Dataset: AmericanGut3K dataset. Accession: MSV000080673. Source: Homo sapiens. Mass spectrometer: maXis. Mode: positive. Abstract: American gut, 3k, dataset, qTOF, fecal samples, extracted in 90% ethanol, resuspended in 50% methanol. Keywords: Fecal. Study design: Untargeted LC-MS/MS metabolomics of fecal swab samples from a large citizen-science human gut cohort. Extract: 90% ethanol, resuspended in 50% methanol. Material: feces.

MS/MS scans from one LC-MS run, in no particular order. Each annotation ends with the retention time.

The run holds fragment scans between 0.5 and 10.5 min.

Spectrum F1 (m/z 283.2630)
266.2554 25, 265.2538 93, 248.2497 26, 247.2426 100 C18H31+ loss of 2 H2O, 209.1901 30 C14H25O+ loss of C4H10O, 177.1633 30, 153.1268 41 C10H17O+, 149.1329 51 C11H17+, 139.1111 43 C9H15O+, 135.1162 48 C10H15+, 125.0961 28 C8H13O+, 121.1000 27 C9H13+, 111.0798 37 C7H11O+, 107.0863 35 C8H11+, 97.1022 35, 95.0848 38 C7H11+, 85.0998 34, 83.0842 51
ID: The ion is C18H35O2+. Confidence 1.00. Retention time: 6.42 min.

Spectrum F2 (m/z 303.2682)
303.2682 100 C21H35O+ (precursor), 285.2576 19 C21H33+ loss of H2O, 189.1615 12, 177.1614 11, 173.1332 22 C13H17+, 137.0959 12 C9H13O+, 135.0767 14, 133.1020 25, 131.0857 16 C10H11+, 123.0784 18, 121.0658 15, 107.0851 21 C8H11+, 95.0833 47, 95.0461 13, 83.0853 34 C6H11+, 81.0693 13 C6H9+, 81.0334 82 C5H5O+, 79.0546 35 C6H7+
ID: The ion is C21H35O+. Confidence 0.98. Retention time: 7.33 min.

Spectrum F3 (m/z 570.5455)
570.5452 100 C35H72NO4+ (precursor), 568.4094 7, 567.5691 4, 553.5387 25, 552.5346 45 C35H70NO3+ loss of H2O, 551.5004 6, 535.5366 5, 534.5221 13 C35H68NO2+ loss of 2 H2O, 326.3055 5 C20H40NO2+, 303.3064 6, 286.2687 5, 285.3007 7, 284.2944 33 C18H38NO+, 267.2847 4, 266.2855 14, 255.2330 5 C16H31O2+, 149.1336 5, 97.1029 4
ID: Lipid Cer 35:0;O3 (C35H71NO4, [M+H]+); chains and positions are not fixed. Confidence 0.94. Retention time: 9.57 min.

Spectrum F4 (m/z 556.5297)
556.5302 100 C34H70NO4+ (precursor), 554.4368 5, 540.5345 5, 539.5237 15, 538.5212 53 C34H68NO3+ loss of H2O, 521.5200 7, 520.5090 12 C34H66NO2+ loss of 2 H2O, 312.2863 3, 288.2910 3, 283.2654 4, 271.2849 4, 270.2783 39 C17H36NO+, 269.2718 2, 268.2659 4, 252.2682 16 C17H34N+, 240.2677 4 C16H34N+, 227.2029 3, 124.0860 3
ID: Likely formula C34H69NO4 ([M+H]+, ion C34H70NO4+). Likely class: Sphingolipids. Confidence 0.96. Retention time: 9.29 min.

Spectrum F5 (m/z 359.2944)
357.2674 8, 341.2849 7 C24H37O+ loss of H2O, 341.2514 7, 279.2415 7, 268.2996 24, 268.2613 6, 240.2697 12, 237.2153 6, 199.1487 6 C15H19+, 193.1070 9, 149.1159 6, 135.1186 11, 119.0846 100 C9H11+, 117.0681 24, 98.1079 6, 95.0866 10, 91.0532 8 C7H7+, 85.1047 7
ID: The ion is C24H39O2+. Confidence 0.94. Retention time: 7.31 min.

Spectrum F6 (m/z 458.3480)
458.3504 32 C25H48NO6+ (precursor), 442.3222 29, 441.3218 100 C25H45O6+ loss of NH3, 421.3481 7, 316.1819 11, 315.1803 94 C16H27O6+, 291.2339 13, 263.2372 6 C18H31O+, 247.2007 11, 166.0998 6, 165.0910 34 C10H13O2+, 149.0957 6 C10H13O+, 147.0787 5, 133.0866 24, 127.1474 5 C9H19+, 121.0656 20 C8H9O+, 89.0601 20, 85.0994 9
ID: Likely formula C25H44O6 ([M+NH4]+, ion C25H48NO6+). Likely class: Benzene and substituted derivatives. Confidence 0.94. Retention time: 6.42 min.
Possible structures for C25H44O6 [M+NH4]+ (probability): CCCCCCC(C)(C)c1ccc(OCCOCCOCCOCCOCCO)cc1 (0.50); CCCCCCCCCc1ccc(OCCOCCOCCOCCOCCO)cc1 (0.06); CCC(C)CCC(CC)c1ccc(OCCOCCOCCOCCOCCO)cc1 (0.04); CCCCCC(C)(CC)c1ccc(OCCOCCOCCOCCOCCO)cc1 (0.04); none of these (0.36)

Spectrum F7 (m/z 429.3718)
429.3711 100 C29H49O2+ (precursor), 427.3005 18, 413.3568 5, 289.2143 7 C19H29O2+, 219.1344 8, 203.1063 8 C13H15O2+, 191.1058 17 C12H15O2+, 179.1095 6, 177.0918 18 C11H13O2+, 175.1123 13 C12H15O+, 167.0670 10, 166.0988 6 C10H14O2+•, 165.0912 51 C10H13O2+, 164.9426 4, 163.1112 5 C11H15O+, 159.1166 15 C12H15+, 137.0978 5, 125.1313 5 C9H17+
ID: The ion is C29H49O2+. Confidence 0.95. Retention time: 9.09 min.

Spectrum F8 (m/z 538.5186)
536.5745 60, 536.5135 9, 536.4398 7, 521.5092 33, 520.5078 58 C34H66NO2+ loss of H2O, 502.4978 17 C34H64NO+ loss of 2 H2O, 444.3645 11, 337.8091 9, 318.7953 9, 284.2939 13 C18H38NO+, 283.2858 9, 282.2783 15 C18H36NO+, 265.2689 15, 264.2705 100, 253.2728 13, 252.2689 23 C17H34N+, 183.2159 7, 116.1092 8
ID: Level 3: Cer 18:1;O2/16:0 | C34H67NO3 | [M+H]+. Retention time: 9.90 min.
